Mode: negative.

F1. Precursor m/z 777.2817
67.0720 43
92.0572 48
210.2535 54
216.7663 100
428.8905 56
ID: Unassigned.
